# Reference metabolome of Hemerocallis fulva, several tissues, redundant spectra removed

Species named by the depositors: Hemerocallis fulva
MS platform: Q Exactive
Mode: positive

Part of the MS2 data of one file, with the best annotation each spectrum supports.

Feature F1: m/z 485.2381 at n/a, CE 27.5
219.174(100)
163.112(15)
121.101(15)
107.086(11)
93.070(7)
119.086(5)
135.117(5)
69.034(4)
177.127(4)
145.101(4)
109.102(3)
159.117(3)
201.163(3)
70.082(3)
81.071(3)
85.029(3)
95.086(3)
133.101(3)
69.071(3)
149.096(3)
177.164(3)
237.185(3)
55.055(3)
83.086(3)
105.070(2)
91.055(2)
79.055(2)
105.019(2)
Composition C24H37O10+; not identified further. Class: Prenol lipids.
Peak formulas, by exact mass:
219.174 C15H23O+
177.127 C12H17O+
163.112 C11H15O+
135.117 C10H15+
121.101 C9H13+
119.086 C9H11+
107.086 C8H11+
93.070 C7H9+
69.034 C4H5O+

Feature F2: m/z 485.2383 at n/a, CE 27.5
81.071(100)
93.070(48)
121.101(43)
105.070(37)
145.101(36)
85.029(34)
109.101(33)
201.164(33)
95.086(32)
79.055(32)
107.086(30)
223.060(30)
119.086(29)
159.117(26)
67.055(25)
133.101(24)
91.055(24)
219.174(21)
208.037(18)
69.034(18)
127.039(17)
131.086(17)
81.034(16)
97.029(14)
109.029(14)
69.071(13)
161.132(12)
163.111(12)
Composition C24H37O10+; not identified further.
Peak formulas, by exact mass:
223.060 C11H11O5+
219.174 C15H23O+
208.037 C10H8O5+•
201.164 C15H21+
163.111 C11H15O+
161.132 C12H17+
159.117 C12H15+
145.101 C11H13+
133.101 C10H13+
131.086 C10H11+
127.039 C6H7O3+
121.101 C9H13+
119.086 C9H11+
109.101 C8H13+
109.029 C6H5O2+
107.086 C8H11+
105.070 C8H9+
97.029 C5H5O2+
95.086 C7H11+
93.070 C7H9+
91.055 C7H7+
85.029 C4H5O2+
81.071 C6H9+
81.034 C5H5O+
79.055 C6H7+
69.071 C5H9+
69.034 C4H5O+
67.055 C5H7+

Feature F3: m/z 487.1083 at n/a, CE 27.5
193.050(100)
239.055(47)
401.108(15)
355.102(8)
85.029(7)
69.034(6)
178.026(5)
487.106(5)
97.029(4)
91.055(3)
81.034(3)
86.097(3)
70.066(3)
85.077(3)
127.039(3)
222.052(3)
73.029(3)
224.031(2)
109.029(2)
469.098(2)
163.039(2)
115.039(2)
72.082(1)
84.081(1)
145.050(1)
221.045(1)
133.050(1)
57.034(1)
Tentative composition C20H23O14+.
Peak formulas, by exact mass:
487.106 precursor
401.108 C17H21O11+ (loss of C3H2O3)
355.102 C16H19O9+ (loss of C4H4O5)
239.055 C11H11O6+
193.050 C10H9O4+
85.029 C4H5O2+
69.034 C4H5O+

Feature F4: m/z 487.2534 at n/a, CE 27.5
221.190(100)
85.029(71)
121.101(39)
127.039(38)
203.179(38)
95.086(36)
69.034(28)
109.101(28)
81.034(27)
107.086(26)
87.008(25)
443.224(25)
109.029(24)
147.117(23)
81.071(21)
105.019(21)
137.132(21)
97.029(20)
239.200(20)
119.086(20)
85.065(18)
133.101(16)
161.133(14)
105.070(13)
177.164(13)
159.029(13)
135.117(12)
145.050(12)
Ion C24H39O10+, likely [M+H]+ of C24H38O10; structure open.
Peak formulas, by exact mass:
239.200 C15H27O2+
221.190 C15H25O+
203.179 C15H23+
177.164 C13H21+
161.133 C12H17+
159.029 C6H7O5+
147.117 C11H15+
145.050 C6H9O4+
137.132 C10H17+
135.117 C10H15+
133.101 C10H13+
127.039 C6H7O3+
121.101 C9H13+
119.086 C9H11+
109.101 C8H13+
109.029 C6H5O2+
107.086 C8H11+
105.070 C8H9+
105.019 C3H5O4+
97.029 C5H5O2+
95.086 C7H11+
87.008 C3H3O3+
85.065 C5H9O+
85.029 C4H5O2+
81.071 C6H9+
81.034 C5H5O+
69.034 C4H5O+

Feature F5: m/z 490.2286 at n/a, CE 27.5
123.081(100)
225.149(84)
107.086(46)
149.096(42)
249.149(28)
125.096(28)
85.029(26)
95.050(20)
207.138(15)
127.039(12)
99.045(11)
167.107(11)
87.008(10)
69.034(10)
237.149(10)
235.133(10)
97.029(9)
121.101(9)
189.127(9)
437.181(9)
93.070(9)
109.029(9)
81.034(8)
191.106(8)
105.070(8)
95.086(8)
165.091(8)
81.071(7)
Ion C22H36NO11+, likely [M+NH4]+ of C22H32O11; structure open.
Peak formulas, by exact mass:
437.181 C22H29O9+ (loss of 2 H2O + NH3)
249.149 C15H21O3+
237.149 C14H21O3+
235.133 C14H19O3+
225.149 C13H21O3+
207.138 C13H19O2+
191.106 C12H15O2+
189.127 C13H17O+
167.107 C10H15O2+
165.091 C10H13O2+
149.096 C10H13O+
127.039 C6H7O3+
125.096 C8H13O+
123.081 C8H11O+
121.101 C9H13+
109.029 C6H5O2+
107.086 C8H11+
105.070 C8H9+
99.045 C5H7O2+
97.029 C5H5O2+
95.086 C7H11+
95.050 C6H7O+
93.070 C7H9+
87.008 C3H3O3+
85.029 C4H5O2+
81.071 C6H9+
81.034 C5H5O+
69.034 C4H5O+

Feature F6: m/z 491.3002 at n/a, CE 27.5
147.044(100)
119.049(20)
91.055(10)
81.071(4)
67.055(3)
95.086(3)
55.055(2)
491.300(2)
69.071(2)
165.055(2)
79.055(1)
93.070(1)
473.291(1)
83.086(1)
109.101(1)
Composition C28H43O7+; not identified further.
Peak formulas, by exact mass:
491.300 precursor
147.044 C9H7O2+
119.049 C8H7O+
91.055 C7H7+

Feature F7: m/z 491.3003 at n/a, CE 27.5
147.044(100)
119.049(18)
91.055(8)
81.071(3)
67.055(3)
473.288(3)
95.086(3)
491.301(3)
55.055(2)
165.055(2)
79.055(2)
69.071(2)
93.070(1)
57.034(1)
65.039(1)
Composition C28H43O7+; not identified further.
Peak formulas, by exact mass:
491.301 precursor
147.044 C9H7O2+
119.049 C8H7O+
91.055 C7H7+

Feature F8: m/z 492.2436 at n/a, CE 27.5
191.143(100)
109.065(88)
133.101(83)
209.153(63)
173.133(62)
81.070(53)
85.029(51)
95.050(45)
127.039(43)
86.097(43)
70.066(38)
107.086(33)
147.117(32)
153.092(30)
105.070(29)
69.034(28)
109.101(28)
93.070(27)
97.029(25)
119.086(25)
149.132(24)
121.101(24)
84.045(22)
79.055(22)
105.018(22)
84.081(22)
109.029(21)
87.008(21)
Composition C22H38NO11+; not identified further.
Peak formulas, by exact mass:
209.153 C13H21O2+
191.143 C13H19O+
173.133 C13H17+
153.092 C9H13O2+
149.132 C11H17+
147.117 C11H15+
133.101 C10H13+
127.039 C6H7O3+
121.101 C9H13+
119.086 C9H11+
109.101 C8H13+
109.065 C7H9O+
109.029 C6H5O2+
107.086 C8H11+
105.070 C8H9+
105.018 C3H5O4+
97.029 C5H5O2+
95.050 C6H7O+
93.070 C7H9+
87.008 C3H3O3+
85.029 C4H5O2+
81.070 C6H9+
79.055 C6H7+
69.034 C4H5O+

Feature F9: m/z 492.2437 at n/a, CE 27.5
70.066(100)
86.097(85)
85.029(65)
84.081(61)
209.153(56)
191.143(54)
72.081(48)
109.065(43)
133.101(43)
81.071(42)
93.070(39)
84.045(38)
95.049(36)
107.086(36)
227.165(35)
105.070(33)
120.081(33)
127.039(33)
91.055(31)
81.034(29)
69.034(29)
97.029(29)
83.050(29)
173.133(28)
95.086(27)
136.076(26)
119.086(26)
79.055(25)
Composition C22H38NO11+; not identified further.
Peak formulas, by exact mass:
227.165 C13H23O3+
209.153 C13H21O2+
191.143 C13H19O+
173.133 C13H17+
133.101 C10H13+
127.039 C6H7O3+
119.086 C9H11+
109.065 C7H9O+
107.086 C8H11+
105.070 C8H9+
97.029 C5H5O2+
95.086 C7H11+
95.049 C6H7O+
93.070 C7H9+
91.055 C7H7+
85.029 C4H5O2+
83.050 C5H7O+
81.071 C6H9+
81.034 C5H5O+
79.055 C6H7+
69.034 C4H5O+

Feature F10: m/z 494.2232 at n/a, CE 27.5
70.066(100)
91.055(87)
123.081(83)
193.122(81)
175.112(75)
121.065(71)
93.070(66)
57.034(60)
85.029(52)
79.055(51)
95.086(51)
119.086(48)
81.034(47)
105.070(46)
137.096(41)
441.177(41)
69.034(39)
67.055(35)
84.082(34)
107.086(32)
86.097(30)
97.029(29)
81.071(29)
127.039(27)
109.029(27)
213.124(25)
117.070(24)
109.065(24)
Composition C21H36NO12+; not identified further.
Peak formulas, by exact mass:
441.177 C21H29O10+ (loss of 2 H2O + NH3)
193.122 C12H17O2+
175.112 C12H15O+
137.096 C9H13O+
127.039 C6H7O3+
123.081 C8H11O+
121.065 C8H9O+
119.086 C9H11+
117.070 C9H9+
109.065 C7H9O+
109.029 C6H5O2+
107.086 C8H11+
105.070 C8H9+
97.029 C5H5O2+
95.086 C7H11+
93.070 C7H9+
91.055 C7H7+
85.029 C4H5O2+
81.071 C6H9+
81.034 C5H5O+
79.055 C6H7+
69.034 C4H5O+
67.055 C5H7+
57.034 C3H5O+

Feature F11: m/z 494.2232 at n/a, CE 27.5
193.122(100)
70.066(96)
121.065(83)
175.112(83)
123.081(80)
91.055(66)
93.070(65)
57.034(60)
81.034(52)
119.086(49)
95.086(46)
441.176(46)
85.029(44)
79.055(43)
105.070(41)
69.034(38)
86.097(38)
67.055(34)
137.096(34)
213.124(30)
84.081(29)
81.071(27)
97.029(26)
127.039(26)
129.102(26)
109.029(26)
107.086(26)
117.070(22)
Composition C21H36NO12+; not identified further.
Peak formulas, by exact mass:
441.176 C21H29O10+ (loss of 2 H2O + NH3)
193.122 C12H17O2+
175.112 C12H15O+
137.096 C9H13O+
127.039 C6H7O3+
123.081 C8H11O+
121.065 C8H9O+
119.086 C9H11+
117.070 C9H9+
109.029 C6H5O2+
107.086 C8H11+
105.070 C8H9+
97.029 C5H5O2+
95.086 C7H11+
93.070 C7H9+
91.055 C7H7+
85.029 C4H5O2+
81.071 C6H9+
81.034 C5H5O+
79.055 C6H7+
69.034 C4H5O+
67.055 C5H7+
57.034 C3H5O+

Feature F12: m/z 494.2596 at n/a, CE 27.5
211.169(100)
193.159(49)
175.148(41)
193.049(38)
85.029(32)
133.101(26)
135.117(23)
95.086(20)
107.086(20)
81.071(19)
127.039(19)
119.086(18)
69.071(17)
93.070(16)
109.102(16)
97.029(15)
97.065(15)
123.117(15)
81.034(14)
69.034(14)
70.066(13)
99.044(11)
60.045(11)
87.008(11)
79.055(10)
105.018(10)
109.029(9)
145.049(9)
Ion C22H40NO11+, likely [M+NH4]+ of C22H36O11; structure open.
Peak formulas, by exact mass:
211.169 C13H23O2+
193.159 C13H21O+
193.049 C10H9O4+
175.148 C13H19+
145.049 C6H9O4+
135.117 C10H15+
133.101 C10H13+
127.039 C6H7O3+
123.117 C9H15+
119.086 C9H11+
109.102 C8H13+
109.029 C6H5O2+
107.086 C8H11+
105.018 C3H5O4+
99.044 C5H7O2+
97.065 C6H9O+
97.029 C5H5O2+
95.086 C7H11+
93.070 C7H9+
87.008 C3H3O3+
85.029 C4H5O2+
81.071 C6H9+
81.034 C5H5O+
79.055 C6H7+
69.071 C5H9+
69.034 C4H5O+
